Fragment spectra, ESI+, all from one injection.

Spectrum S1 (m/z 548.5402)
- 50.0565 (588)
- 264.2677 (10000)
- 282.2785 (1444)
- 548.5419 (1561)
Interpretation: The ion is C36H70NO2+. Class: Sphingolipids.
Fragment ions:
264.2677 C18H34N+
282.2785 C18H36NO+
548.5419 precursor

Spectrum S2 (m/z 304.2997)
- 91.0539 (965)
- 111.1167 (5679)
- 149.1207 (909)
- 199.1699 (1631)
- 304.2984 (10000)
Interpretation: The ion is C21H38N+.
Fragment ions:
91.0539 C7H7+
111.1167 C8H15+
304.2984 precursor

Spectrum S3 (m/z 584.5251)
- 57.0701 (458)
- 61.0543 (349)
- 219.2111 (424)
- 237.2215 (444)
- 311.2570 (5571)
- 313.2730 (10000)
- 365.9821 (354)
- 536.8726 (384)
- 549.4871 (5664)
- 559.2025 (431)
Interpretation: DG 16:0_16:1, C35H66O5, [M+NH4]+; diacylglycerol by its class-specific fragments.
Fragment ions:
57.0701 C4H9+
219.2111 C16H27+
237.2215 C16H29O+
311.2570 C19H35O3+
313.2730 C19H37O3+
549.4871 C35H65O4+

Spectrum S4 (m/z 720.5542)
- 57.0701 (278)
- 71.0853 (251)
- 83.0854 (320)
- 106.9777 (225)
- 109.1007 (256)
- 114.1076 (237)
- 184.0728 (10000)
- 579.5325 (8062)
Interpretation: The ion is C39H79NO8P+. Class: Glycerophospholipids.
Fragment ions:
184.0728 C5H15NO4P+
579.5325 C37H71O4+

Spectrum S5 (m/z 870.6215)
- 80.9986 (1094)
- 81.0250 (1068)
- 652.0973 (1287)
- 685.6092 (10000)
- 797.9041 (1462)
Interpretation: PS 42:3, C48H88NO10P, [M+H]+; phosphatidylserine by its class-specific fragments.
Fragment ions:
685.6092 C45H81O4+

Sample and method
Species: Homo sapiens
Acquired on: Thermo Q Exactive Orbitrap
Genotype: THEM6 overexpression
Strain: CWR22res
Material: prostate cancer cells
Extract: butanol-methanol 1:1
Sample: condition: CWR22res_T6_OE; chromatography: Reversed phase; Acquity CSH C18 (100 x 2.1mm, 1.7um)
Dataset: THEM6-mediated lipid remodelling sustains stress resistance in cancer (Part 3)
